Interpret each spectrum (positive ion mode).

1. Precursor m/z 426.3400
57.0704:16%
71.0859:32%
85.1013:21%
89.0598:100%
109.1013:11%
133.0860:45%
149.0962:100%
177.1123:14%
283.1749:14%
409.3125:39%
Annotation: Ion C21H48NO7+, likely [M+NH4]+ of C21H44O7; structure open. RT 5.1 min.
Peak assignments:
  283.1749 = C12H27O7+
  177.1123 = C8H17O4+
  149.0962 = C10H13O+
  133.0860 = C6H13O3+
  109.1013 = C8H13+
  89.0598 = C4H9O2+
  85.1013 = C6H13+
  71.0859 = C5H11+
  57.0704 = C4H9+
Ranked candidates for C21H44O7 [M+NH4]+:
  CCCCCCCCCOCCOCCOCCOCCOCCOCCO: 0.30
  none of these: 0.70

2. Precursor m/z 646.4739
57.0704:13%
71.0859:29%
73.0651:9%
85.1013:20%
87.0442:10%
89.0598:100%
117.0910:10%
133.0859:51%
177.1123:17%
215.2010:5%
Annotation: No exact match. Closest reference: Polidocanol, CCCCCCCCCCCCOCCOCCOCCOCCOCCOCCOCCOCCOCCO ([M+NH4]+ 600.4681), shifted by +46.0055 (+CH2O2). 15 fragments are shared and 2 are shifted. Likely C31H64O12, observed as [M+NH4]+. The scaffold is a hypothesis. RT 5.1 min.
Peak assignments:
  215.2010 = C13H27O2+
  177.1123 = C8H17O4+
  133.0859 = C6H13O3+
  117.0910 = C6H13O2+
  89.0598 = C4H9O2+
  87.0442 = C4H7O2+
  85.1013 = C6H13+
  73.0651 = C4H9O+
  71.0859 = C5H11+
  57.0704 = C4H9+

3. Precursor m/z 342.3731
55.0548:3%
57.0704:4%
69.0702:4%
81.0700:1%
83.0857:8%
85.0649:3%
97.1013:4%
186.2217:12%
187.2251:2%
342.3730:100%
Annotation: The ion is C22H48NO+. RT 5.1 min.
Peak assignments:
  342.3730 = C22H48NO+ (precursor)
  186.2217 = C12H28N+
  97.1013 = C7H13+
  85.0649 = C5H9O+
  83.0857 = C6H11+
  81.0700 = C6H9+
  69.0702 = C5H9+
  57.0704 = C4H9+
  55.0548 = C4H7+

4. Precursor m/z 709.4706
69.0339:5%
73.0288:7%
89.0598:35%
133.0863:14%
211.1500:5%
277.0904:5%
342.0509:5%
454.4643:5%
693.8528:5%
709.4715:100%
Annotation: Ion C34H70NaO13+, likely [M+Na]+ of C34H70O13; structure open. Likely class: Organooxygen compounds. Another ion of the same compound would help confirm this. RT 5.2 min.
Peak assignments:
  709.4715 = C34H70NaO13+ (precursor)
  133.0863 = C6H13O3+
  89.0598 = C4H9O2+
  73.0288 = C3H5O2+
  69.0339 = C4H5O+

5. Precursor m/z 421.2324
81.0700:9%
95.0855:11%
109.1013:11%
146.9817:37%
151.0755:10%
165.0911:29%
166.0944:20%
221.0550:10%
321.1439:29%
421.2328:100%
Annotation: Tri(butoxyethyl)phosphate, CCCCOCCOP(=O)(OCCOCCCC)OCCOCCCC; C18H39O7P, [M+Na]+. No standard was run. RT 5.3 min.
Peak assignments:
  421.2328 = C18H39NaO7P+ (precursor)
  321.1439 = C12H27NaO6P+
  221.0550 = C6H15NaO5P+
  165.0911 = C10H13O2+
  151.0755 = C9H11O2+
  146.9817 = C2H5NaO4P+
  109.1013 = C8H13+
  95.0855 = C7H11+
  81.0700 = C6H9+
Ranked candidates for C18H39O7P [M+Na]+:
  Tri(butoxyethyl)phosphate, CCCCOCCOP(=O)(OCCOCCCC)OCCOCCCC: 1.00
  none of these: 0.00

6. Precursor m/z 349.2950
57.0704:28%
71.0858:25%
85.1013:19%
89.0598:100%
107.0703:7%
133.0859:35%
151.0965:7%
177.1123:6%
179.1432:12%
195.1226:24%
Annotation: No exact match. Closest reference: 3,6,9,12-Tetraoxatetracosan-1-ol, CCCCCCCCCCCCOCCOCCOCCOCCO ([M+H]+ 363.3105), shifted by -14.0157 (-CH2). (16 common, 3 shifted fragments) Formula C19H40O5, [M+H]+. Most simply one CH2 fewer (demethylated form or lower homolog), position undetermined. Treat the relationship as a lead only. RT 5.4 min.
Peak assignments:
  195.1226 = C8H19O5+
  151.0965 = C6H15O4+
  107.0703 = C4H11O3+
  85.1013 = C6H13+
  71.0858 = C5H11+
  57.0704 = C4H9+

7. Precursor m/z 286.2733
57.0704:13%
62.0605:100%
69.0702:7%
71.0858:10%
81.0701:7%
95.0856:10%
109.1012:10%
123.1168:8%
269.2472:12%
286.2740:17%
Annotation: Level 3: NAE 15:0 | C17H35NO2 | [M+H]+. RT 5.4 min.
Peak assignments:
  286.2740 = C17H36NO2+ (precursor)
  269.2472 = C17H33O2+
  123.1168 = C9H15+
  109.1012 = C8H13+
  95.0856 = C7H11+
  81.0701 = C6H9+
  71.0858 = C5H11+
  69.0702 = C5H9+
  62.0605 = C2H8NO+
  57.0704 = C4H9+

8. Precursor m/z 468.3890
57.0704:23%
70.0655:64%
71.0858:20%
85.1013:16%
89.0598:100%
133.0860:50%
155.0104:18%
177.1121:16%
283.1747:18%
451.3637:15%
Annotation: The ion is C24H54NO7+. Likely class: Organooxygen compounds. RT 5.5 min.
Peak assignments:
  451.3637 = C24H51O7+
  283.1747 = C12H27O7+
  85.1013 = C6H13+
  71.0858 = C5H11+
  57.0704 = C4H9+

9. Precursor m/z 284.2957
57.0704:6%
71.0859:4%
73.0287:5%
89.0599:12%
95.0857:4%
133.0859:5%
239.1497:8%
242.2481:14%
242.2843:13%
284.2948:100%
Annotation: The ion is C18H38NO+. May be an in-source fragment. RT 5.7 min.
Peak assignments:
  284.2948 = C18H38NO+ (precursor)
  242.2843 = C16H36N+
  242.2481 = C15H32NO+
  95.0857 = C7H11+
  71.0859 = C5H11+
  57.0704 = C4H9+

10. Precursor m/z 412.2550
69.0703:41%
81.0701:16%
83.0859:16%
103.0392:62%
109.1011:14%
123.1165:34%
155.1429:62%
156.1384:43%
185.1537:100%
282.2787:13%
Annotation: The ion is C18H38NO9+. RT 5.9 min.
Peak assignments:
  185.1537 = C11H21O2+
  156.1384 = C9H18NO+
  155.1429 = C10H19O+
  123.1165 = C9H15+
  109.1011 = C8H13+
  103.0392 = C4H7O3+
  83.0859 = C6H11+
  81.0701 = C6H9+
  69.0703 = C5H9+

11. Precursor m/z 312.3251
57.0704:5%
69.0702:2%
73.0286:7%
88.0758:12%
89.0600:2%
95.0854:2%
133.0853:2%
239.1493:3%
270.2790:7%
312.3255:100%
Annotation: Ion C20H42NO+, likely [M+H]+ of C20H41NO; structure open. RT 5.9 min.
Peak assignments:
  312.3255 = C20H42NO+ (precursor)
  270.2790 = C17H36NO+
  95.0854 = C7H11+
  88.0758 = C4H10NO+
  69.0702 = C5H9+
  57.0704 = C4H9+
Ranked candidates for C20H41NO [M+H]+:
  N-hexadecylbutanamide, CCCCCCCCCCCCCCCCNC(=O)CCC: 0.34
  N-hexadecyl-2-methylpropanamide, CCCCCCCCCCCCCCCCNC(=O)C(C)C: 0.04
  none of these: 0.62

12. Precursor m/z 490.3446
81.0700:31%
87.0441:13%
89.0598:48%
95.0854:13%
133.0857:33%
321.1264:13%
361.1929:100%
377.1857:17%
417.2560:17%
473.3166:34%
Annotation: The ion is C29H49NO3P+. Another ion of the same compound would help confirm this. RT 6.0 min.
Peak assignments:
  473.3166 = C29H46O3P+
  417.2560 = C25H38O3P+
  361.1929 = C21H30O3P+
  95.0854 = C7H11+
  81.0700 = C6H9+

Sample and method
Species: Rattus norvegicus
Acquired on: Q Exactive
Study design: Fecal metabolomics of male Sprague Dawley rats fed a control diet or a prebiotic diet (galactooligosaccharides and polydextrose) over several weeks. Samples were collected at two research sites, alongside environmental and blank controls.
Sample: material: feces
Data set: ONR RatStudy
MassIVE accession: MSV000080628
